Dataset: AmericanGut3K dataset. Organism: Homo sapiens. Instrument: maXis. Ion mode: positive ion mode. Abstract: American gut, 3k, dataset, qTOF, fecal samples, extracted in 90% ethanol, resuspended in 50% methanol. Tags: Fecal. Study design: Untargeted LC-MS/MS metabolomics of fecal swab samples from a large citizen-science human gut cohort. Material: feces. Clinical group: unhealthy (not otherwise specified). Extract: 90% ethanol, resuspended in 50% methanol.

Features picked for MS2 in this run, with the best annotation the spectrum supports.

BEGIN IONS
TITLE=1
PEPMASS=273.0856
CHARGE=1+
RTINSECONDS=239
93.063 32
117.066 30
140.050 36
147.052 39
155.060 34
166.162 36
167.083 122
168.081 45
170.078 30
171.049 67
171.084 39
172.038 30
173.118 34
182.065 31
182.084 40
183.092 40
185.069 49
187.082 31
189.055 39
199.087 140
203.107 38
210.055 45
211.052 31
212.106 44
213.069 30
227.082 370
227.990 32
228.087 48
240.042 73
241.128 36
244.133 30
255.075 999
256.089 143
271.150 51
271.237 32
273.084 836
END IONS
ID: Likely formula C14H12N2O4 ([M+H]+, ion C14H13N2O4+).
Peak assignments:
273.084 C14H13N2O4+ precursor
255.075 C14H11N2O3+ (H2O lost)
227.082 C13H11N2O2+ (CH2O2 lost)
210.055 C13H8NO2+ (CH5NO2 lost)
199.087 C12H11N2O+ (C2H2O3 lost)
185.069 C11H9N2O+ (C3H4O3 lost)
183.092 C12H11N2+ (C2H2O4 lost)
167.083 C13H11+ (CH2N2O4 lost)
Possible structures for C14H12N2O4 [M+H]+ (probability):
Nc1ccc(-c2ccc(N)c(C(=O)O)c2)cc1C(=O)O, p=16%
2-amino-1,9-bis(hydroxymethyl)phenoxazin-3-one, Nc1c(CO)c2nc3c(CO)cccc3oc-2cc1=O, p=9%
none of these, p=75%

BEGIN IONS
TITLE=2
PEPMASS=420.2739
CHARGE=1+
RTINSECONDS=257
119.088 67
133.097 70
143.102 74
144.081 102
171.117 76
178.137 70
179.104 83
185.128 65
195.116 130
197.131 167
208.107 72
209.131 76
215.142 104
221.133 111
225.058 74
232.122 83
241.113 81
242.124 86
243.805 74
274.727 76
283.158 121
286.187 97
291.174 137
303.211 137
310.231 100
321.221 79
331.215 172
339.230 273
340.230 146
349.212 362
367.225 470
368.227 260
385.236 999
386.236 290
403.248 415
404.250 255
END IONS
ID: Dehydrocholic acid, CC(CCC(=O)O)C1CCC2C3C(=O)CC4CC(=O)CCC4(C)C3CC(=O)C12C or a close isomer (C24H34O5, [M+NH4]+).
Peak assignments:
403.248 C24H35O5+ (NH3 lost)
385.236 C24H33O4+ (H2O + NH3 lost)
367.225 C24H31O3+ (2 H2O + NH3 lost)
349.212 C24H29O2+ (H9NO3 lost)
339.230 C23H31O2+ (CH7NO3 lost)
321.221 C23H29O+ (CH9NO4 lost)
303.211 C23H27+ (CH11NO5 lost)
291.174 C21H23O+ (C3H15NO4 lost)
215.142 C15H19O+
209.131 C16H17+
197.131 C15H17+
195.116 C15H15+
Possible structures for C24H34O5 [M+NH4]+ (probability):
Dehydrocholic acid, CC(CCC(=O)O)C1CCC2C3C(=O)CC4CC(=O)CCC4(C)C3CC(=O)C12C, p=44%
CC(CCC(=O)O)C1CCC2C3CC(=O)C4CC(=O)CCC4(C)C3CC(=O)C12C, p=22%
CC12C(=O)CC3C(C(=O)CC4(C)CC(=O)CCC34C)C1CCC2CCCC(=O)O, p=8%
3,12,15-Trioxo-5beta-cholan-24-oic Acid, CC(CCC(=O)O)C1CC(=O)C2C3CCC4CC(=O)CCC4(C)C3CC(=O)C12C, p=7%
none of these, p=19%

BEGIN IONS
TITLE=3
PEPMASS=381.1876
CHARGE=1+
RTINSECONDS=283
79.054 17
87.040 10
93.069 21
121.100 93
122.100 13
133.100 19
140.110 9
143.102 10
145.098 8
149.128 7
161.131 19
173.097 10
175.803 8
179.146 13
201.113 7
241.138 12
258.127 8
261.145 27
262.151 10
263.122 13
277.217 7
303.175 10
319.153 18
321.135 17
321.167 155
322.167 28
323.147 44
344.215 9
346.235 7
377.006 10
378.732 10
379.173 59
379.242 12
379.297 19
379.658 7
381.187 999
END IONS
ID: Likely formula C18H30O7 ([M+Na]+, ion C18H30NaO7+).
Peak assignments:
381.187 C18H30NaO7+ precursor
263.122 C13H20NaO4+ (C5H10O3 lost)
241.138 C11H22NaO4+ (C7H8O3 lost)
173.097 C12H13O+
161.131 C12H17+
133.100 C10H13+
121.100 C9H13+
93.069 C7H9+
79.054 C6H7+
Possible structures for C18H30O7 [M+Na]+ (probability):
2-[6-(2,4-diacetyloxybutyl)-3-methyloxan-2-yl]ethyl acetate, CC(=O)OCCC(CC1CCC(C)C(CCOC(C)=O)O1)OC(C)=O, p=15%
none of these, p=85%

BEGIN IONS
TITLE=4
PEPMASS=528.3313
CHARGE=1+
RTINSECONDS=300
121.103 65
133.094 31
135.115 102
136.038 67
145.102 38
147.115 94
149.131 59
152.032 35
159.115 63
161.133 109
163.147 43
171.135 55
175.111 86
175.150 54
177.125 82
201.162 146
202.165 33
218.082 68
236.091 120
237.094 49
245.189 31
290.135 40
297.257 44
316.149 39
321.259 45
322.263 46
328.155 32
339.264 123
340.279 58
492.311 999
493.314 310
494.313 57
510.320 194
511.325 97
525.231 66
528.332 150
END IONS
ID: Likely formula C31H45NO6 ([M+H]+, ion C31H46NO6+).
Peak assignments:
528.332 C31H46NO6+ precursor
510.320 C31H44NO5+ (H2O lost)
492.311 C31H42NO4+ (2 H2O lost)
339.264 C24H35O+ (C7H11NO5 lost)
297.257 C22H33+
290.135 C16H20NO4+
236.091 C12H14NO4+
218.082 C12H12NO3+
201.162 C15H21+
177.125 C12H17O+
175.111 C12H15O+
163.147 C12H19+
161.133 C12H17+
159.115 C12H15+
149.131 C11H17+
136.038 C7H6NO2+
135.115 C10H15+
Possible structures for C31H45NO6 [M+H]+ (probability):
CC(CCC(=O)Nc1ccc(O)c(C(=O)O)c1)C1CCC2C3CCC4CC(O)CCC4(C)C3CC(O)C12C (in silico), p=12%
CC(CCC(=O)Nc1ccc(O)c(C(=O)O)c1)C1CCC2C3C(O)CC4CC(O)CCC4(C)C3CCC12C, p=7%
none of these, p=81%

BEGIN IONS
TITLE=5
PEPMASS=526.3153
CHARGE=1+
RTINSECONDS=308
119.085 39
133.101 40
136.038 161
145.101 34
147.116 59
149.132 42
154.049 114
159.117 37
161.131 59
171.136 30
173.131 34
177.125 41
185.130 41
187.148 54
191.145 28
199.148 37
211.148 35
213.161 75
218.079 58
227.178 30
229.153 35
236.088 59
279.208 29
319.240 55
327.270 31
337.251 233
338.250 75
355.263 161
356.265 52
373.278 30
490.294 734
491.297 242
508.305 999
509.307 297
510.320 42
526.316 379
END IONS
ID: Best ion formula, uncertain: C31H44NO6+. Class: Steroids and steroid derivatives.
Peak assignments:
526.316 C31H44NO6+ precursor
508.305 C31H42NO5+ (H2O lost)
490.294 C31H40NO4+ (2 H2O lost)
355.263 C24H35O2+ (C7H9NO4 lost)
338.250 C16H36NO6+ (C15H8 lost)
337.251 C24H33O+ (C7H11NO5 lost)
319.240 C24H31+
236.088 C12H14NO4+
218.079 C12H12NO3+
213.161 C16H21+
187.148 C14H19+
185.130 C14H17+
177.125 C12H17O+
161.131 C12H17+
154.049 C7H8NO3+
149.132 C11H17+
147.116 C11H15+
136.038 C7H6NO2+

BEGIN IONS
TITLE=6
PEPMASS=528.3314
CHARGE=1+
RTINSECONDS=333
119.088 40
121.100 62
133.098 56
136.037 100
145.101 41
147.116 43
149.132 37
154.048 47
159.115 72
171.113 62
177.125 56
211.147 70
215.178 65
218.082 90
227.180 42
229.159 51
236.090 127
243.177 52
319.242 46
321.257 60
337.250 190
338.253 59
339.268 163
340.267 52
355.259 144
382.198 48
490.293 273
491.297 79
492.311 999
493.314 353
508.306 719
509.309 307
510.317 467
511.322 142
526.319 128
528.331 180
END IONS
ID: Likely formula C31H45NO6 ([M+H]+, ion C31H46NO6+). Class: Steroids and steroid derivatives.
Peak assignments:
528.331 C31H46NO6+ precursor
510.317 C31H44NO5+ (H2O lost)
492.311 C31H42NO4+ (2 H2O lost)
382.198 C23H28NO4+ (C8H18O2 lost)
355.259 C24H35O2+ (C7H11NO4 lost)
339.268 C24H35O+ (C7H11NO5 lost)
337.250 C24H33O+ (C7H13NO5 lost)
321.257 C24H33+
319.242 C24H31+
236.090 C12H14NO4+
229.159 C16H21O+
218.082 C12H12NO3+
215.178 C16H23+
211.147 C16H19+
177.125 C12H17O+
159.115 C12H15+
154.048 C7H8NO3+
147.116 C11H15+
145.101 C11H13+
136.037 C7H6NO2+
121.100 C9H13+
Possible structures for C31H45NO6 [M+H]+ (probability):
CC(CCC(=O)Nc1ccc(O)c(C(=O)O)c1)C1CCC2C3CCC4CC(O)CCC4(C)C3CC(O)C12C (in silico), p=12%
CC(CCC(=O)Nc1ccc(O)c(C(=O)O)c1)C1CCC2C3C(O)CC4CC(O)CCC4(C)C3CCC12C, p=7%
none of these, p=81%

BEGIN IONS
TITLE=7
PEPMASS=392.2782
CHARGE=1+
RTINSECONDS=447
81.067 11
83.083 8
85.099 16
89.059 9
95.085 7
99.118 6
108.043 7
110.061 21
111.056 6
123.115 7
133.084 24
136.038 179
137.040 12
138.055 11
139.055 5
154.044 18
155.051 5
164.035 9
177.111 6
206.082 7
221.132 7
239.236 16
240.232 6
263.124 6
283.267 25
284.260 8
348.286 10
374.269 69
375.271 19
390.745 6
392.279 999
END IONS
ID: Ion formula C23H38NO4+; adduct and structure open.
Peak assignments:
392.279 C23H38NO4+ precursor
374.269 C23H36NO3+ (H2O lost)
348.286 C22H38NO2+ (CO2 lost)
239.236 C16H31O+ (C7H7NO3 lost)
164.035 C8H6NO3+
138.055 C7H8NO2+
136.038 C7H6NO2+
108.043 C6H6NO+
85.099 C6H13+

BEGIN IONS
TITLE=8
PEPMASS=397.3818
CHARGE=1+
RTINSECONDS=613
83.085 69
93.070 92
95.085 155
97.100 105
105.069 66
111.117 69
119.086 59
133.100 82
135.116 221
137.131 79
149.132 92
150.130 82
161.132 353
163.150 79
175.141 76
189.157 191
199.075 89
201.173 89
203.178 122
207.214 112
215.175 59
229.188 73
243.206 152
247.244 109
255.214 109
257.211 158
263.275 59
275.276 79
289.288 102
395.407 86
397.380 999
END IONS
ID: Ion formula C29H49+; adduct and structure open. Class: Steroids and steroid derivatives.
Peak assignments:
397.380 C29H49+ precursor
289.288 C21H37+ (C8H12 lost)
203.178 C15H23+ (C14H26 lost)
161.132 C12H17+
149.132 C11H17+
137.131 C10H17+
135.116 C10H15+
133.100 C10H13+
119.086 C9H11+
111.117 C8H15+
105.069 C8H9+
97.100 C7H13+
95.085 C7H11+
93.070 C7H9+
83.085 C6H11+
